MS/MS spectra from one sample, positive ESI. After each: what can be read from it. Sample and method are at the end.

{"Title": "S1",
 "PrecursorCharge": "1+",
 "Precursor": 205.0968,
 "peakList": [[115.0546, 178, "C9H7+ (C2H6N2O2 lost)"], [118.0647, 993, "C8H8N+ (C3H5NO2 lost)"], [132.0808, 281, "C9H10N+ (C2H3NO2 lost)"], [142.0645, 229, "C10H8N+ (CH5NO2 lost)"], [143.0720, 349, "C10H9N+•"], [144.0800, 447, "C10H10N+ (CH3NO2 lost)"], [146.0597, 999, "C9H8NO+ (C2H5NO lost)"], [159.0914, 191, "C10H11N2+ tryptophan immonium"], [170.0600, 209, "C11H8NO+ (H2O + NH3 lost)"], [188.0694, 187]]}
Tryptophan, C11H12N2O2, [M+H]+, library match (level 2). SMILES [nH]1cc(CC(N)C(=O)O)c2ccccc12 Regioisomers cannot be ruled out by MS2. Retention 72 s.

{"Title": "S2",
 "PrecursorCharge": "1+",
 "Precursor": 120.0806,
 "peakList": [[77.0388, 429, "C6H5+ (C2H5N lost)"], [91.0541, 470, "C7H7+ (CH3N lost)"], [92.0580, 75], [95.0494, 150], [102.0462, 103, "C8H6+•"], [103.0538, 999, "C8H7+ (NH3 lost)"], [104.0570, 100], [105.0449, 154], [118.0645, 99], [120.0808, 145, "precursor"]]}
The ion is C8H10N+. Retention 35 s.

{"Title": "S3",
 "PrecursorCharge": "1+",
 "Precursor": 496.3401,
 "peakList": [[86.0967, 60, "C5H12N+"], [104.1070, 226, "C5H14NO+"], [124.9995, 72, "C2H6O4P+"], [184.0733, 999, "C5H15NO4P+"], [185.0758, 52], [313.2731, 45, "C19H37O3+ (C5H14NO4P lost)"], [478.3286, 36], [496.3387, 115, "precursor"]]}
Lipid: LPC 16:0 (C24H50NO7P, [M+H]+). Retention 423 s.

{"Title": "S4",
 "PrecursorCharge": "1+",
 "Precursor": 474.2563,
 "peakList": [[169.0978, 399, "C8H13N2O2+"], [186.1233, 237, "C8H16N3O2+"], [197.0928, 389, "C9H13N2O3+"], [197.1284, 461, "C10H17N2O2+"], [199.0708, 276, "C8H11N2O4+"], [214.1177, 715, "C9H16N3O3+"], [216.0977, 495, "C8H14N3O4+"], [226.0804, 302], [243.1335, 999, "C11H19N2O4+"], [244.0928, 425, "C9H14N3O5+"]]}
C20H36N5O8+; most likely C20H35N5O8 as [M+H]+. No structure assigned. Retention 180 s.
Candidates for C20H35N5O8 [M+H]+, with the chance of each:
  CC(C)CC(NC(=O)C(CCC(=O)O)NC(=O)C(CC(N)=O)NC(=O)C(N)C(C)C)C(=O)O (in silico) 0.11
  CCC(C)C(NC(=O)C(CCC(=O)O)NC(=O)C(CC(N)=O)NC(=O)C(N)C(C)C)C(=O)O (in silico) 0.04
  not listed 0.85

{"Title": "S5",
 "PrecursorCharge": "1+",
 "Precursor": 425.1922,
 "peakList": [[116.0702, 209, "C5H10NO2+"], [120.0811, 219, "C8H10N+"], [198.0910, 308, "C13H12NO+"], [246.1120, 311, "C14H16NO3+ (C6H13NO5 lost)"], [264.1232, 999, "C14H18NO4+ (C6H11NO4 lost)"], [265.1276, 173], [341.1494, 883, "C19H21N2O4+ (CH8O4 lost)"], [342.1530, 208], [389.1709, 743, "C20H25N2O6+ (2 H2O lost)"], [390.1747, 176]]}
C20H29N2O8+; most likely C20H28N2O8 as [M+H]+. No structure assigned. Class: Carboxylic acids and derivatives. Retention 198 s.
Candidates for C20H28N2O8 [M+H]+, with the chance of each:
  O=C(CNC(Cc1ccccc1)C(=O)N1CCCC1C(=O)O)C(O)C(O)C(O)CO (in silico) 0.19
  O=C(O)C1CCCN1C(=O)C(Cc1ccccc1)NCC1(O)OC(CO)C(O)C1O (in silico) 0.04
  not listed 0.77

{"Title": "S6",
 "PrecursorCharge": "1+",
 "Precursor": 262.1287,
 "peakList": [[72.0808, 137, "C4H10N+ (C7H10O6 lost)"], [84.0807, 198, "C5H10N+ (C6H10O6 lost)"], [114.0904, 181, "C6H12NO+ (C5H8O5 lost)"], [150.0916, 557, "C9H12NO+ (C2H8O5 lost)"], [154.0867, 264, "C8H12NO2+ (C3H8O4 lost)"], [161.0679, 185], [196.0962, 333, "C10H14NO3+ (CH6O3 lost)"], [198.1121, 326, "C10H16NO3+ (CH2O2 + H2O lost)"], [216.1229, 999, "C10H18NO4+ (CH2O2 lost)"], [244.1177, 191, "C11H18NO5+ (H2O lost)"]]}
The ion is C11H20NO6+. Retention 20 s.

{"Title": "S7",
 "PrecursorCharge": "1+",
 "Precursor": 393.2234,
 "peakList": [[150.0912, 868, "C9H12NO+"], [182.1181, 208, "C10H16NO2+"], [198.1116, 807, "C10H16NO3+ (C7H17NO5 lost)"], [210.1097, 247], [212.1271, 265, "C11H18NO3+ (C6H15NO5 lost)"], [216.1232, 999, "C10H18NO4+ (C7H15NO4 lost)"], [230.1391, 261, "C11H20NO4+ (C6H13NO4 lost)"], [309.1803, 993, "C16H25N2O4+ (CH8O4 lost)"], [339.1892, 327], [357.2014, 729, "C17H29N2O6+ (2 H2O lost)"]]}
C17H33N2O8+; most likely C17H32N2O8 as [M+H]+. No structure assigned. Retention 150 s.

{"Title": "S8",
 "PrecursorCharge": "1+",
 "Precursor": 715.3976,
 "peakList": [[86.0965, 333, "C5H12N+"], [200.1396, 304, "C9H18N3O2+"], [228.1346, 999, "C10H18N3O3+"], [244.0931, 670], [326.2079, 306], [357.1762, 562], [358.1369, 377], [454.1924, 427, "C19H28N5O8+"], [471.2197, 715, "C19H31N6O8+"], [584.3040, 647]]}
C31H55N8O11+; most likely C31H54N8O11 as [M+H]+. No structure assigned. Retention 240 s.

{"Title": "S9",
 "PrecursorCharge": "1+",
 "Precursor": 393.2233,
 "peakList": [[150.0907, 682, "C9H12NO+"], [154.0868, 161, "C8H12NO2+"], [182.1178, 164, "C10H16NO2+"], [198.1126, 519, "C10H16NO3+ (C7H17NO5 lost)"], [210.1124, 170, "C11H16NO3+ (C6H17NO5 lost)"], [216.1233, 979, "C10H18NO4+ (C7H15NO4 lost)"], [309.1810, 999, "C16H25N2O4+ (CH8O4 lost)"], [310.1826, 170], [339.1908, 187, "C17H27N2O5+ (3 H2O lost)"], [357.2015, 433, "C17H29N2O6+ (2 H2O lost)"]]}
C17H33N2O8+; most likely C17H32N2O8 as [M+H]+. No structure assigned. Retention 119 s.

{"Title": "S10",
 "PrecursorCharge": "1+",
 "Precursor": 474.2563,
 "peakList": [[86.0965, 204, "C5H12N+"], [102.0548, 64, "C4H8NO2+"], [133.0605, 362, "C4H9N2O3+"], [156.1021, 84, "C8H14NO2+"], [183.1128, 310, "C9H15N2O2+"], [201.1233, 999, "C9H17N2O3+"], [202.1260, 112], [211.1082, 89, "C10H15N2O3+"], [229.1180, 456, "C10H17N2O4+"], [246.1448, 227, "C10H20N3O4+"]]}
The ion is C20H36N5O8+. Retention 85 s.

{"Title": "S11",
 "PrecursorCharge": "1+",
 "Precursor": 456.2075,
 "peakList": [[132.1014, 122, "C6H14NO2+"], [161.0674, 73], [164.1080, 68], [210.1126, 276, "C11H16NO3+"], [212.1286, 113, "C11H18NO3+"], [230.1384, 472, "C11H20NO4+"], [258.1341, 505, "C12H20NO5+ (C6H14O7 lost)"], [276.1441, 999, "C12H22NO6+ (C6H12O6 lost)"], [277.1476, 133], [438.1976, 97, "C18H32NO11+ (H2O lost)"]]}
C18H34NO12+; most likely C18H33NO12 as [M+H]+. No structure assigned. Retention 27 s.
Candidates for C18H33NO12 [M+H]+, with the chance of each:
  CC(C)CC(NCC1(O)OCC(O)C(OC2OC(CO)C(O)C(O)C2O)C1O)C(=O)O 0.23
  CC(C)CC(NCC1(O)OC(CO)C(OC2OC(CO)C(O)C(O)C2O)C1O)C(=O)O 0.13
  not listed 0.64

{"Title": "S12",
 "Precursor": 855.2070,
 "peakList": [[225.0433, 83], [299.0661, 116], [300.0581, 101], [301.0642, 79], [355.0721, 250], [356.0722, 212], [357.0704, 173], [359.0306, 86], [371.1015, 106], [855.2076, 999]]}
No confident match or formula. Retention 666 s.

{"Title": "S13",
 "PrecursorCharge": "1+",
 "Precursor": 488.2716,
 "peakList": [[167.0818, 364, "C8H11N2O2+"], [195.0770, 458, "C9H11N2O3+"], [212.1025, 999, "C9H14N3O3+"], [213.0874, 457, "C9H13N2O4+"], [230.1132, 869, "C9H16N3O4+"], [240.0976, 885, "C10H14N3O4+"], [241.0829, 440], [258.1083, 551, "C10H16N3O5+"], [339.1669, 247, "C15H23N4O5+ (C6H15NO3 lost)"], [470.2610, 345, "C21H36N5O7+ (H2O lost)"]]}
C21H38N5O8+; most likely C21H37N5O8 as [M+H]+. No structure assigned. Retention 199 s.
Candidates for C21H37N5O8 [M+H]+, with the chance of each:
  CC(C)CC(NC(=O)C(NC(=O)C(CCC(=O)O)NC(=O)C(N)CCC(N)=O)C(C)C)C(=O)O (in silico) 0.08
  CCC(C)C(NC(=O)C(NC(=O)C(CCC(=O)O)NC(=O)C(N)CCC(N)=O)C(C)C)C(=O)O (in silico) 0.05
  not listed 0.87

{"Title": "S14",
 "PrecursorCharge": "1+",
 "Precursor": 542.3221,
 "peakList": [[86.0974, 51, "C5H12N+"], [104.1070, 261, "C5H14NO+"], [105.1083, 39], [146.9807, 175, "C2H5NaO4P+"], [337.2729, 138, "C21H37O3+"], [439.2218, 39], [483.2475, 999, "C23H41NaO7P+ (C3H9N lost)"], [484.2510, 307], [485.2539, 41], [542.3208, 193, "precursor"]]}
C26H50NNaO7P+; most likely C26H50NO7P as [M+Na]+. No structure assigned. Retention 411 s.

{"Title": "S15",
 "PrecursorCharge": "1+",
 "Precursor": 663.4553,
 "peakList": [[383.1439, 85], [439.2042, 324, "C26H32O4P+"], [495.2656, 999, "C30H40O4P+ (C12H24 lost)"], [496.2698, 427], [551.3281, 701, "C34H48O4P+ (C8H16 lost)"], [552.3355, 251, "C34H49O4P+•"], [553.3347, 73], [607.3931, 429, "C38H56O4P+ (C4H8 lost)"], [608.3935, 145], [663.4567, 148, "precursor"]]}
Level 2: Tris(2,4-di-tert-butylphenyl)phosphate | C42H63O4P | [M+H]+ | CC(C)(C)c1ccc(OP(=O)(Oc2ccc(C(C)(C)C)cc2C(C)(C)C)Oc2ccc(C(C)(C)C)cc2C(C)(C)C)c(C(C)(C)C)c1. Retention 721 s.

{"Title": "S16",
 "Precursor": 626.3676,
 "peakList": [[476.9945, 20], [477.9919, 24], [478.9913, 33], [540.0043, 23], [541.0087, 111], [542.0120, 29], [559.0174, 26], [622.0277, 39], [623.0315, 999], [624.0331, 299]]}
Not annotated. Retention 337 s.

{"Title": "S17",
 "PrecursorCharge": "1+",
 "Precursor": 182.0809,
 "peakList": [[91.0541, 999, "C7H7+ benzyl/tropylium"], [92.0577, 117], [95.0494, 414, "C6H7O+ (C3H5NO2 lost)"], [107.0492, 139, "C7H7O+ hydroxybenzyl"], [118.0652, 84], [119.0490, 582, "C8H7O+ (CH5NO2 lost)"], [123.0436, 470, "C7H7O2+ (C2H5NO lost)"], [136.0755, 508, "C8H10NO+ tyrosine immonium"], [137.0775, 48], [147.0430, 48, "C9H7O2+ (H2O + NH3 lost)"]]}
Putatively Tyrosine (C9H11NO3, [M+H]+): NC(Cc1ccc(O)cc1)C(=O)O A positional isomer or stereoisomer could give the same spectrum. Retention 22 s.

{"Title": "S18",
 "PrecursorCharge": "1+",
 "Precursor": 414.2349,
 "peakList": [[70.0653, 135, "C4H8N+"], [86.0969, 75, "C5H12N+"], [130.0494, 213, "C5H8NO3+"], [143.1176, 191, "C7H15N2O+"], [147.0759, 631, "C5H11N2O3+"], [148.0791, 48], [171.1127, 22], [227.1024, 152, "C10H15N2O4+ (C8H17N3O2 lost)"], [244.1284, 999, "C10H18N3O4+ (C8H14N2O2 lost)"], [245.1307, 118]]}
C18H32N5O6+; most likely C18H31N5O6 as [M+H]+. No structure assigned. Class: Polypeptides. Retention 116 s.
Candidates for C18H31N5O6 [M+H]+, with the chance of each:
  CC(C)CC(NC(=O)CN)C(=O)N1CCCC1C(=O)NC(CCC(N)=O)C(=O)O (in silico) 0.06
  CCC(C)C(NC(=O)CN)C(=O)N1CCCC1C(=O)NC(CCC(N)=O)C(=O)O (in silico) 0.05
  not listed 0.89

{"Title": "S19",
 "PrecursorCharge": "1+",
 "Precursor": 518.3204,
 "peakList": [[86.0967, 78, "C5H12N+"], [104.1074, 339, "C5H14NO+"], [146.9812, 116, "C2H5NaO4P+"], [176.9952, 42], [184.0709, 77], [313.2743, 230, "C19H37O3+"], [314.2819, 30], [459.2481, 999, "C21H41NaO7P+ (C3H9N lost)"], [460.2507, 207], [518.3251, 161, "precursor"]]}
Level 3: C24H50NO7P | [M+Na]+ | LPC 16:0 or isomer. Retention 424 s.

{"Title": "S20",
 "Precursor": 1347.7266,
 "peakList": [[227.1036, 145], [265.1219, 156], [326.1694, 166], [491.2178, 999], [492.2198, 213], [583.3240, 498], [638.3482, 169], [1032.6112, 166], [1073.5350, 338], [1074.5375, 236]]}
No confident match or formula. Retention 322 s.

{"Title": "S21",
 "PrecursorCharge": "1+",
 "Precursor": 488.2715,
 "peakList": [[86.0965, 303, "C5H12N+"], [102.0548, 200, "C4H8NO2+"], [181.0606, 284, "C8H9N2O3+"], [199.0714, 416, "C8H11N2O4+"], [200.1393, 217, "C9H18N3O2+"], [216.0978, 299, "C8H14N3O4+"], [226.0822, 865, "C9H12N3O4+"], [244.0927, 999, "C9H14N3O5+"], [245.1861, 239, "C12H25N2O3+"], [294.1451, 551, "C14H20N3O4+ (C7H18N2O4 lost)"]]}
C21H38N5O8+; most likely C21H37N5O8 as [M+H]+. No structure assigned. Retention 224 s.
Candidates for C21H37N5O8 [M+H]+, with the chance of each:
  CC(C)CC(NC(=O)C(CC(C)C)NC(=O)C(CC(N)=O)NC(=O)C(N)CCC(=O)O)C(=O)O (in silico) 0.06
  CCC(C)C(NC(=O)C(CC(N)=O)NC(=O)C(N)CCC(=O)O)C(=O)NC(CC(C)C)C(=O)O (in silico) 0.05
  CCC(C)C(NC(=O)C(CC(C)C)NC(=O)C(CC(N)=O)NC(=O)C(N)CCC(=O)O)C(=O)O (in silico) 0.03
  not listed 0.86

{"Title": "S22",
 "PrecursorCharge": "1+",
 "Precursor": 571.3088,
 "peakList": [[70.0652, 44, "C4H8N+"], [133.0605, 62, "C4H9N2O3+"], [197.1281, 51, "C10H17N2O2+"], [213.0861, 132, "C9H13N2O4+"], [215.1391, 377, "C10H19N2O3+"], [216.1414, 47], [230.1132, 999, "C9H16N3O4+"], [231.1165, 116], [243.1337, 206, "C11H19N2O4+"], [329.1817, 60]]}
C25H43N6O9+; most likely C25H42N6O9 as [M+H]+. No structure assigned. Retention 191 s.
Candidates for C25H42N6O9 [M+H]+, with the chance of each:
  CCC(C)C(NC(=O)C(N)CCC(=O)O)C(=O)NC(C(=O)N1CCCC1C(=O)NC(CC(N)=O)C(=O)O)C(C)C 0.49
  not listed 0.51

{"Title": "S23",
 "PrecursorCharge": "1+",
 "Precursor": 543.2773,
 "peakList": [[115.0864, 202, "C5H11N2O+"], [143.1171, 141, "C7H15N2O+"], [198.1238, 238, "C9H16N3O2+"], [226.1185, 628, "C10H16N3O3+"], [258.1085, 338, "C10H16N3O5+"], [259.0925, 315, "C10H15N2O6+"], [276.1194, 252, "C10H18N3O6+"], [356.1456, 214, "C15H22N3O7+ (C8H17N3O2 lost)"], [373.1717, 999, "C15H25N4O7+ (C8H14N2O2 lost)"], [374.1756, 160]]}
C23H39N6O9+; most likely C23H38N6O9 as [M+H]+. No structure assigned. Retention 181 s.
Candidates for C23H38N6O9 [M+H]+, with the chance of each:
  CCC(C)C(NC(=O)CN)C(=O)N1CCCC1C(=O)NC(CCC(N)=O)C(=O)NC(CCC(=O)O)C(=O)O (in silico) 0.12
  CC(C)CC(NC(=O)CN)C(=O)N1CCCC1C(=O)NC(CCC(N)=O)C(=O)NC(CCC(=O)O)C(=O)O (in silico) 0.09
  not listed 0.79

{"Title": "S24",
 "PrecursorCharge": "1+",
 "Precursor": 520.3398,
 "peakList": [[86.0968, 58, "C5H12N+"], [104.1069, 247, "C5H14NO+"], [124.9998, 66, "C2H6O4P+"], [184.0732, 999, "C5H15NO4P+"], [185.0760, 54], [258.1088, 21], [337.2742, 30], [502.3279, 35], [520.3408, 125, "precursor"]]}
Level 3: LPC 18:2 | C26H50NO7P | [M+H]+. Double-bond position and branching are not determined. Retention 412 s.

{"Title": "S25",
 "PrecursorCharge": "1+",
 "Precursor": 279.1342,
 "peakList": [[70.0658, 30, "C4H8N+ pyrrolinium (proline/pyrrolidine immonium)"], [91.0543, 245, "C7H7+ benzyl/tropylium"], [92.0561, 26], [114.0573, 23], [116.0706, 289, "C5H10NO2+ (C9H9NO2 lost)"], [118.0648, 50, "C8H8N+ (C6H11NO4 lost)"], [119.0492, 222, "C8H7O+ (C6H12N2O3 lost)"], [136.0753, 999, "C8H10NO+ tyrosine immonium"], [137.0789, 73], [147.0415, 27]]}
Level 2: tyrosyl-proline | C14H18N2O4 | [M+H]+ | NC(Cc1ccc(O)cc1)C(=O)N1CCCC1C(=O)O. Retention 53 s.

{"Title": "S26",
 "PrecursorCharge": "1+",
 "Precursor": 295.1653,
 "peakList": [[91.0543, 152, "C7H7+"], [119.0492, 182, "C8H7O+ (C7H16N2O3 lost)"], [136.0755, 999, "C8H10NO+ (C7H13NO3 lost)"], [137.0784, 45]]}
H-Tyr-Leu-OH, CC(C)CC(NC(=O)C(N)Cc1ccc(O)cc1)C(=O)O or a close isomer (C15H22N2O4, [M+H]+). Retention 175 s.
Candidates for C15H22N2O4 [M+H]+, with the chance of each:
  H-Tyr-Leu-OH, CC(C)CC(NC(=O)C(N)Cc1ccc(O)cc1)C(=O)O 0.41
  H-Tyr-Ile-OH, CCC(C)C(NC(=O)C(N)Cc1ccc(O)cc1)C(=O)O 0.09
  not listed 0.50

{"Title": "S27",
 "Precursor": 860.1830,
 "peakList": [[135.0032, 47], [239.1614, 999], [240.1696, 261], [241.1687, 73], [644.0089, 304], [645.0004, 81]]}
No annotation. Retention 374 s.

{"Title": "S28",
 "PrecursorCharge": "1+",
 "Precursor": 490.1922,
 "peakList": [[120.0803, 133, "C8H10N+"], [132.0809, 115, "C9H10N+"], [166.0860, 218, "C9H12NO2+"], [178.0856, 97, "C10H12NO2+"], [244.0966, 149, "C14H14NO3+"], [264.1227, 330, "C14H18NO4+"], [292.1177, 502, "C15H18NO5+ (C6H14O7 lost)"], [310.1283, 999, "C15H20NO6+ (C6H12O6 lost)"], [311.1322, 158], [472.1812, 86, "C21H30NO11+ (H2O lost)"]]}
C21H32NO12+; most likely C21H31NO12 as [M+H]+. No structure assigned. Retention 37 s.
Candidates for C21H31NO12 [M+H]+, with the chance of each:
  O=C(O)C(Cc1ccccc1)NCC1(O)OCC(O)C(OC2OC(CO)C(O)C(O)C2O)C1O 0.24
  O=C(O)C(Cc1ccccc1)NCC1(O)OC(CO)C(OC2OC(CO)C(O)C(O)C2O)C1O (in silico) 0.06
  not listed 0.70

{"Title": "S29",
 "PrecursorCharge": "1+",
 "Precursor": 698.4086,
 "peakList": [[183.1487, 333, "C10H19N2O+"], [211.1438, 486, "C11H19N2O2+"], [217.1182, 586, "C9H17N2O4+"], [268.1679, 205, "C16H20N4+•"], [294.1819, 234, "C15H24N3O3+"], [312.1916, 999, "C15H26N3O4+"], [318.1653, 375, "C13H24N3O6+"], [383.2286, 194], [482.2974, 289], [528.3024, 549, "C24H42N5O8+ (C8H14N2O2 lost)"]]}
C32H56N7O10+; most likely C32H55N7O10 as [M+H]+. No structure assigned. Retention 211 s.

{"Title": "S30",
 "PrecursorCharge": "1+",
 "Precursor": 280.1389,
 "peakList": [[114.0914, 120, "C6H12NO+ (C5H10O6 lost)"], [150.0909, 473, "C9H12NO+ (C2H10O6 lost)"], [154.0855, 185, "C8H12NO2+ (C3H10O5 lost)"], [161.0683, 142], [196.0970, 473, "C10H14NO3+ (CH8O4 lost)"], [198.1126, 302, "C10H16NO3+ (CH6O4 lost)"], [216.1226, 999, "C10H18NO4+ (CH2O2 + H2O lost)"], [242.1009, 140], [244.1179, 373, "C11H18NO5+ (2 H2O lost)"], [262.1283, 221, "C11H20NO6+ (H2O lost)"]]}
C11H22NO7+; most likely C11H21NO7 as [M+H]+. No structure assigned. Retention 16 s.
Candidates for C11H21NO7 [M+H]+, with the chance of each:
  CC(C)C(NCC(=O)C(O)C(O)C(O)CO)C(=O)O 0.22
  N-(1-Deoxy-1-fructosyl)valine, CC(C)C(NCC1(O)OC(CO)C(O)C1O)C(=O)O 0.20
  N-(1-deoxy-fructopyranos-1-yl)-valine betaine, CC(C)C(NCC1(O)OCC(O)C(O)C1O)C(=O)O 0.19
  CC(C)C(NC(C=O)C(O)C(O)C(O)CO)C(=O)O 0.08
  not listed 0.31

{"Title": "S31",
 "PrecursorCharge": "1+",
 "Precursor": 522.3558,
 "peakList": [[86.0950, 35], [104.1068, 227, "C5H14NO+"], [125.0001, 75, "C2H6O4P+"], [184.0732, 999, "C5H15NO4P+"], [185.0765, 87], [339.2892, 41, "C21H39O3+ (C5H14NO4P lost)"], [504.3444, 46, "C26H51NO6P+ (H2O lost)"], [505.3538, 33], [522.3562, 140, "precursor"]]}
[M+H]+ of LPC 18:1, C26H52NO7P (rule-based lipid annotation). Retention 433 s.

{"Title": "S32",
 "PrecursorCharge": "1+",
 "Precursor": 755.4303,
 "peakList": [[226.1186, 700, "C10H16N3O3+"], [355.1617, 809], [356.1645, 148], [454.2296, 504], [455.2326, 127], [525.2666, 214, "C23H37N6O8+"], [585.3242, 999, "C26H45N6O9+ (C8H14N2O2 lost)"], [586.3270, 339], [624.3349, 326, "C28H46N7O9+ (C6H13NO2 lost)"], [755.4296, 155, "precursor"]]}
C34H59N8O11+; most likely C34H58N8O11 as [M+H]+. No structure assigned. Retention 245 s.

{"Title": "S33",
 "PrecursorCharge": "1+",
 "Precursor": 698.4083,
 "peakList": [[183.1491, 184, "C10H19N2O+"], [211.1440, 167, "C11H19N2O2+"], [226.1187, 410, "C10H16N3O3+"], [339.2035, 165, "C16H27N4O4+"], [355.1616, 579, "C15H23N4O6+"], [454.2293, 296, "C20H32N5O7+"], [468.2453, 519, "C21H34N5O7+"], [567.3134, 421, "C26H43N6O8+ (C6H13NO2 lost)"], [585.3240, 276, "C26H45N6O9+ (C6H11NO lost)"], [698.4082, 999, "precursor"]]}
C32H56N7O10+; most likely C32H55N7O10 as [M+H]+. No structure assigned. Retention 236 s.

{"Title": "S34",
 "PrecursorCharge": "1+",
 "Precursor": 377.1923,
 "peakList": [[116.0708, 66, "C5H10NO2+"], [150.0906, 200, "C9H12NO+"], [198.1122, 268, "C10H16NO3+ (C6H13NO5 lost)"], [199.1169, 81], [216.1225, 999, "C10H18NO4+ (C6H11NO4 lost)"], [217.1248, 112], [242.1027, 107, "C11H16NO5+ (C5H13NO3 lost)"], [293.1496, 407, "C15H21N2O4+ (CH8O4 lost)"], [294.1526, 60], [341.1701, 353, "C16H25N2O6+ (2 H2O lost)"]]}
C16H29N2O8+; most likely C16H28N2O8 as [M+H]+. No structure assigned. Class: Carboxylic acids and derivatives. Retention 56 s.
Candidates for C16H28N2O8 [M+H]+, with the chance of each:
  CC(C)C(NCC(=O)C(O)C(O)C(O)CO)C(=O)N1CCCC1C(=O)O (in silico) 0.14
  not listed 0.86

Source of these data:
Source given for the study: food metagenome
Instrument: maXis
Preparation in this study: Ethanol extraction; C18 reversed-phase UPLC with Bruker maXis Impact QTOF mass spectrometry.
This injection: method: C18 RP-UPLC, Bruker maXis Impact QTOF; material: food; extract: ethanol
Project: ONR - Human Diet - QTOF
